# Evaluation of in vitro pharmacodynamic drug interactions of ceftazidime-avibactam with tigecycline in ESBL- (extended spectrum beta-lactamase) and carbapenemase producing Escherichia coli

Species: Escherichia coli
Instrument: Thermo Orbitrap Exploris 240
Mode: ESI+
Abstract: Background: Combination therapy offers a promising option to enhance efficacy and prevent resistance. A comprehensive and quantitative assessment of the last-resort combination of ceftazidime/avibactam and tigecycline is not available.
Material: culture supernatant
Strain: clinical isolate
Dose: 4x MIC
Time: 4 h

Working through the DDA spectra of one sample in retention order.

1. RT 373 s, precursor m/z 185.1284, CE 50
[44.049, 451] [C2H6N+ (loss of C7H11NO2)] [69.070, 86] [C5H9+ (loss of C4H8N2O2)] [72.081, 140] [C4H10N+ (loss of C5H7NO2)]
[74.067, 43] [86.096, 999] [C5H12N+ (loss of C4H5NO2)] [91.101, 48]
Assignment: The ion is C9H17N2O2+.
Chance of each structure for C9H16N2O2 [M+H]+: 3-methyl-6-(2-methylpropyl)piperazine-2,5-dione, CC(C)CC1NC(=O)C(C)NC1=O, p=0.09; 3-[(2S)-Butan-2-yl]-6-methylpiperazine-2,5-dione, CCC(C)C1NC(=O)C(C)NC1=O, p=0.04; other, p=0.87

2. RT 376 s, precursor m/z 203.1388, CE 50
[69.070, 30] [86.096, 999] [C5H12N+ (loss of C4H7NO3)] [132.102, 168] [C6H14NO2+ (loss of C3H5NO)]
Assignment: Likely formula C9H18N2O3 ([M+H]+, ion C9H19N2O3+). Class: Carboxylic acids and derivatives.
Chance of each structure for C9H18N2O3 [M+H]+: Ala-Ile, CCC(C)C(NC(=O)C(C)N)C(=O)O, p=0.24; Ala-Leu, CC(C)CC(NC(=O)C(C)N)C(=O)O, p=0.04; other, p=0.72

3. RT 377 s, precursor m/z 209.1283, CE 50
[67.054, 25] [70.065, 707] [C4H8N+ (loss of C7H9NO2)] [84.044, 23]
[84.081, 179] [C5H10N+ (loss of C6H7NO2)] [98.060, 30] [112.076, 68] [C6H10NO+ (loss of C5H7NO)]
[125.071, 999] [C6H9N2O+ (loss of C5H8O)] [153.066, 52] [C7H9N2O2+ (loss of C4H8)] [154.074, 227] [C7H10N2O2+•]
[181.133, 119] [C10H17N2O+ (loss of CO)] [209.128, 628] [C11H17N2O2+ precursor]
Assignment: The ion is C11H17N2O2+. Class: Carboxylic acids and derivatives.

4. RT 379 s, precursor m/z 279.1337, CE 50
[70.065, 999] [C4H8N+ pyrrolinium (proline/pyrrolidine immonium)] [86.060, 39] [86.097, 25] [C5H12N+ (loss of C9H7NO4)]
[91.054, 391] [C7H7+ benzyl/tropylium] [114.055, 39] [C5H8NO2+ from *N1CCCC1C(=O)O] [116.071, 767] [C5H10NO2+ from *N1CCCC1C(=O)O]
[118.065, 20] [119.049, 217] [C8H7O+ (loss of C6H12N2O3)] [120.080, 46]
[136.076, 996] [C8H10NO+ tyrosine immonium] [147.044, 22] [C9H7O2+ (loss of C5H12N2O2)]
Assignment: Putatively tyrosyl-proline (C14H18N2O4, [M+H]+): NC(Cc1ccc(O)cc1)C(=O)N1CCCC1C(=O)O

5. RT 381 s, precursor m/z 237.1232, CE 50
[103.054, 47] [C8H7+ (loss of C4H10N2O3)] [120.081, 999] [C8H10N+ (loss of C4H7NO3)] [131.049, 30]
[149.060, 23] [166.086, 305] [C9H12NO2+ (loss of C3H5NO)]
Assignment: Likely formula C12H16N2O3 ([M+H]+, ion C12H17N2O3+).
Chance of each structure for C12H16N2O3 [M+H]+: 2-(ethylcarbamoylamino)-3-phenylpropanoic acid, CCNC(=O)NC(Cc1ccccc1)C(=O)O, p=0.14; Ala-phe, CC(N)C(=O)NC(Cc1ccccc1)C(=O)O, p=0.11; beta-Ala-Phe, NCCC(=O)NC(Cc1ccccc1)C(=O)O, p=0.05; other, p=0.70

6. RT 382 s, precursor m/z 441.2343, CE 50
[70.065, 999] [C4H8N+] [86.097, 26] [169.134, 37]
[183.150, 35] [231.097, 97] [C9H15N2O5+] [245.113, 134] [C10H17N2O5+ (loss of C10H16N2O2)]
Assignment: Likely formula C20H32N4O7 ([M+H]+, ion C20H33N4O7+). Class: Polypeptides.
Chance of each structure for C20H32N4O7 [M+H]+: CC(C)C(NC(=O)C1CCCN1)C(=O)N1CCCC1C(=O)NC(CCC(=O)O)C(=O)O (in silico), p=0.16; CC(C)C(N)C(=O)N1CCCC1C(=O)N1CCCC1C(=O)NC(CCC(=O)O)C(=O)O (in silico), p=0.03; other, p=0.81

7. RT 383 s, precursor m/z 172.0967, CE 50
[56.049, 43] [C3H6N+ (loss of C5H8O3)] [84.081, 999] [C5H10N+ (loss of C3H4O3)] [126.101, 64]
[172.097, 93] [C8H14NO3+ precursor]
Assignment: Likely formula C8H13NO3 ([M+H]+, ion C8H14NO3+).

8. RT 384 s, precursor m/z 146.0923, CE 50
[43.018, 331] [C2H3O+ (loss of C3H9N3O)] [45.033, 184] [C2H5O+ (loss of C3H7N3O)] [56.050, 28]
[60.056, 306] [69.033, 112] [C4H5O+ (loss of CH7N3O)] [83.060, 48] [C4H7N2+ (loss of CH5NO2)]
[86.060, 904] [C4H8NO+ (loss of CH4N2O)] [87.044, 999] [C4H7O2+ from *CCCC(=O)O] [104.071, 174] [C4H10NO2+ (loss of CH2N2)]
[111.055, 125] [C5H7N2O+ (loss of H2O + NH3)] [128.082, 116] [C5H10N3O+ (loss of H2O)] [146.092, 807] [C5H12N3O2+ precursor]
Assignment: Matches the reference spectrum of 4-guanidinobutanoic acid. Formula C5H11N3O2, ion [M+H]+, structure NC(N)=NCCCC(=O)O.

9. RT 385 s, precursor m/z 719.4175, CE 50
[84.044, 592] [C4H6NO+] [86.096, 999] [C5H12N+] [102.055, 160] [C4H8NO2+]
[118.086, 327] [C5H12NO2+] [129.066, 165] [C5H9N2O2+] [146.851, 123]
[197.128, 333] [C10H17N2O2+] [215.139, 694] [C10H19N2O3+]
Assignment: The ion is C32H59N6O12+.
Chance of each structure for C16H29N3O6 [2M+H]+: Glu-Leu-Val, CC(C)CC(NC(=O)C(N)CCC(=O)O)C(=O)NC(C(=O)O)C(C)C, p=0.10; Glu-Ile-Val, CCC(C)C(NC(=O)C(N)CCC(=O)O)C(=O)NC(C(=O)O)C(C)C, p=0.06; other, p=0.84

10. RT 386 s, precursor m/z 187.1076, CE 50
[44.049, 75] [C2H6N+ (loss of C6H9NO3)] [55.054, 110] [C4H7+ (loss of C4H8N2O3)] [56.049, 999] [C3H6N+ (loss of C5H9NO3)]
[57.034, 66] [C3H5O+ (loss of C5H10N2O2)] [58.065, 619] [C3H8N+ (loss of C5H7NO3)] [68.050, 181] [C4H6N+ (loss of C4H9NO3)]
[69.070, 326] [C5H9+ (loss of C3H6N2O3)] [70.065, 658] [C4H8N+ (loss of C4H7NO3)] [72.081, 82] [C4H10N+ (loss of C4H5NO3)]
[73.040, 114] [C2H5N2O+ (loss of C6H10O2)] [74.060, 523] [C3H8NO+ (loss of C5H7NO2)] [79.054, 46] [C6H7+ (loss of C2H8N2O3)]
[81.070, 159] [C6H9+ (loss of C2H6N2O3)] [82.065, 158] [C5H8N+ (loss of C3H7NO3)] [83.086, 57] [C6H11+ (loss of C2H4N2O3)]
[84.044, 464] [C4H6NO+ (loss of C4H9NO2)] [84.081, 76] [C5H10N+ (loss of C3H5NO3)] [86.060, 384] [C4H8NO+ (loss of C4H7NO2)]
[86.096, 585] [C5H12N+ (loss of C3H3NO3)] [96.081, 45] [C6H10N+ (loss of C2H5NO3)] [98.096, 177] [C6H12N+ (loss of C2H3NO3)]
[100.076, 141] [C5H10NO+ (loss of C3H5NO2)] [101.071, 618] [C4H9N2O+ (loss of C4H6O2)] [124.112, 203]
[126.091, 172] [C7H12NO+ (loss of CH3NO2)] [126.127, 113] [142.123, 577]
[143.118, 95] [C7H15N2O+ (loss of CO2)]
Assignment: The ion is C8H15N2O3+.

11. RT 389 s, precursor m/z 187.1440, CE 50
[44.049, 73] [C2H6N+ (loss of C7H13NO2)] [55.054, 119] [C4H7+ (loss of C5H12N2O2)] [56.049, 999] [C3H6N+ (loss of C6H13NO2)]
[58.065, 527] [C3H8N+ (loss of C6H11NO2)] [67.054, 64] [C5H7+ (loss of C4H12N2O2)] [68.049, 102] [C4H6N+ (loss of C5H13NO2)]
[69.070, 561] [C5H9+ (loss of C4H10N2O2)] [70.065, 890] [C4H8N+ (loss of C5H11NO2)] [72.081, 70] [C4H10N+ (loss of C5H9NO2)]
[73.040, 164] [C2H5N2O+ (loss of C7H14O)] [74.060, 723] [C3H8NO+ (loss of C6H11NO)] [81.070, 101] [C6H9+ (loss of C3H10N2O2)]
[82.065, 111] [C5H8N+ (loss of C4H11NO2)] [84.044, 470] [C4H6NO+ (loss of C5H13NO)] [84.081, 70] [C5H10N+ (loss of C4H9NO2)]
[85.088, 87] [86.060, 219] [C4H8NO+ (loss of C5H11NO)] [86.096, 612] [C5H12N+ (loss of C4H7NO2)]
[96.081, 74] [C6H10N+ (loss of C3H9NO2)] [98.096, 171] [C6H12N+ (loss of C3H7NO2)] [101.071, 538] [C4H9N2O+ (loss of C5H10O)]
[122.097, 106] [C8H12N+ (loss of CH7NO2)] [124.112, 291] [C8H14N+ (loss of CH5NO2)] [126.091, 114] [C7H12NO+ (loss of C2H7NO)]
[126.128, 121] [C8H16N+ (loss of CH3NO2)] [142.123, 574] [C8H16NO+ (loss of CH3NO)] [143.118, 119] [C7H15N2O+ (loss of C2H4O)]
[187.144, 124] [C9H19N2O2+ precursor]
Assignment: The ion is C9H19N2O2+. Possibly formed in the source.

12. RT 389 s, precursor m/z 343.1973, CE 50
[70.065, 999] [C4H8N+] [72.081, 75] [C4H10N+] [86.096, 92] [C5H12N+]
[127.087, 390] [C6H11N2O+] [155.081, 203] [C7H11N2O2+ (loss of C8H16N2O3)] [183.149, 24]
[187.108, 60] [C8H15N2O3+ (loss of C7H12N2O2)]
Assignment: Likely formula C15H26N4O5 ([M+H]+, ion C15H27N4O5+).

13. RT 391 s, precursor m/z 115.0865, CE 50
[70.065, 999] [C4H8N+ (loss of CH3NO)] [97.076, 55] [C5H9N2+ (loss of H2O)] [115.087, 179] [C5H11N2O+ precursor]
Assignment: The ion is C5H11N2O+. Class: Carboxylic acids and derivatives. Possibly formed in the source.

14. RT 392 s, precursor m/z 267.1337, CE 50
[56.049, 238] [C3H6N+] [57.033, 41] [C3H5O+] [58.065, 51] [C3H8N+]
[74.060, 923] [C3H8NO+ (loss of C10H11NO3)] [84.044, 40] [C4H6NO+ (loss of C9H13NO3)] [91.054, 29] [C7H7+ (loss of C6H12N2O4)]
[103.054, 64] [120.081, 999] [C8H10N+ (loss of C5H9NO4)] [166.086, 188] [C9H12NO2+ (loss of C4H7NO2)]
[221.127, 20]
Assignment: C13H18N2O4, [M+H]+: H-Thr-Phe-OH or an isomer (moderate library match). CC(O)C(N)C(=O)NC(Cc1ccccc1)C(=O)O

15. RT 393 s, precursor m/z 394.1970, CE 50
[55.054, 73] [C4H7+] [56.050, 36] [72.081, 999] [C4H10N+]
[84.044, 388] [C4H6NO+] [86.097, 57] [102.055, 228] [C4H8NO2+]
[103.054, 30] [110.096, 27] [120.081, 691] [C8H10N+]
[131.049, 21] [C9H7O+] [138.091, 125] [C8H12NO+] [155.118, 26] [C8H15N2O+]
[156.102, 98] [C8H14NO2+] [166.086, 197] [C9H12NO2+] [183.113, 337] [C9H15N2O2+]
[201.124, 411] [C9H17N2O3+ (loss of C10H11NO3)] [235.106, 21] [281.115, 25]
Assignment: C19H27N3O6, [M+H]+: Glu-Val-Phe or an isomer (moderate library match). N(C(=O)C(NC(=O)C(N)CCC(=O)O)C(C)C)C(Cc1ccccc1)C(=O)O. (Organic Polymers / Polypeptides)

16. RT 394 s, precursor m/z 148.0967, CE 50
[74.006, 228] [74.024, 999] [C2H4NO2+ (loss of C4H10O)] [84.044, 468] [C4H6NO+ (loss of C2H8O2)]
[107.092, 188]
Assignment: The ion is C6H14NO3+.

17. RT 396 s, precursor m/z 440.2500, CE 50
[70.065, 999] [C4H8N+] [72.081, 37] [127.087, 147] [C6H11N2O+]
[155.081, 90] [C7H11N2O2+] [169.134, 168] [C9H17N2O+] [187.108, 138] [C8H15N2O3+]
[197.128, 25] [244.130, 77] [C10H18N3O4+ (loss of C10H16N2O2)] [254.149, 21]
[353.183, 21]
Assignment: Likely formula C20H33N5O6 ([M+H]+, ion C20H34N5O6+).
Chance of each structure for C20H33N5O6 [M+H]+: CC(NC(=O)C1CCCN1C(=O)CNC(=O)C(NC(=O)C1CCCN1)C(C)C)C(=O)O (in silico), p=0.14; other, p=0.86

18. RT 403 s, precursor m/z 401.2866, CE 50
[70.065, 636] [C4H8N+] [84.045, 190] [C4H6NO+] [86.096, 999] [C5H12N+]
[97.028, 89] [C5H5O2+] [113.023, 98] [C5H5O3+] [116.071, 111] [C5H10NO2+]
[158.091, 124] [164.106, 85] [175.118, 300] [C6H15N4O2+]
[180.102, 82] [C10H14NO2+] [194.050, 164] [196.066, 216]
[199.180, 97] [C11H23N2O+] [208.097, 78] [C11H14NO3+ (loss of C7H23N5O)] [264.947, 76]
[271.178, 87] [288.204, 85] [362.405, 57]
[401.288, 143] [C18H37N6O4+ precursor]
Assignment: isoleucylleucylarginine, CCC(C)C(N)C(=O)NC(CC(C)C)C(=O)NC(CCCN=C(N)N)C(=O)O or a close isomer (C18H36N6O4, [M+H]+). Class: Polypeptides.
Chance of each structure for C18H36N6O4 [M+H]+: leucylleucylarginine, CC(C)CC(N)C(=O)NC(CC(C)C)C(=O)NC(CCCN=C(N)N)C(=O)O, p=0.30; isoleucylleucylarginine, CCC(C)C(N)C(=O)NC(CC(C)C)C(=O)NC(CCCN=C(N)N)C(=O)O, p=0.04; leucylisoleucylarginine, CCC(C)C(NC(=O)C(N)CC(C)C)C(=O)NC(CCCN=C(N)N)C(=O)O, p=0.03; other, p=0.63

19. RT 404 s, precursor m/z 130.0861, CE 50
[56.049, 25] [70.065, 976] [C4H8N+ (loss of C2H4O2)] [84.044, 106] [C4H6NO+ (loss of C2H6O)]
[84.081, 999] [C5H10N+ (loss of CH2O2)] [130.086, 423] [C6H12NO2+ precursor]
Assignment: The ion is C6H12NO2+. Possibly formed in the source.

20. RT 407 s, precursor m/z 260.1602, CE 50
[69.070, 90] [C5H9+ (loss of C6H13N3O4)] [75.055, 184] [C2H7N2O+ (loss of C9H15NO3)] [84.081, 101] [C5H10N+ (loss of C6H12N2O4)]
[86.096, 999] [C5H12N+ (loss of C6H10N2O4)] [120.962, 30] [143.118, 536] [C7H15N2O+ (loss of C4H7NO3)]
[179.880, 30] [194.868, 31]
Assignment: Likely formula C11H21N3O4 ([M+H]+, ion C11H22N3O4+).
Chance of each structure for C11H21N3O4 [M+H]+: Gly-Ile-Ala, CCC(C)C(NC(=O)CN)C(=O)NC(C)C(=O)O, p=0.22; Gly-Leu-Ala, CC(C)CC(NC(=O)CN)C(=O)NC(C)C(=O)O, p=0.06; Gly-Ala-Ile, CCC(C)C(NC(=O)C(C)NC(=O)CN)C(=O)O, p=0.05; other, p=0.67
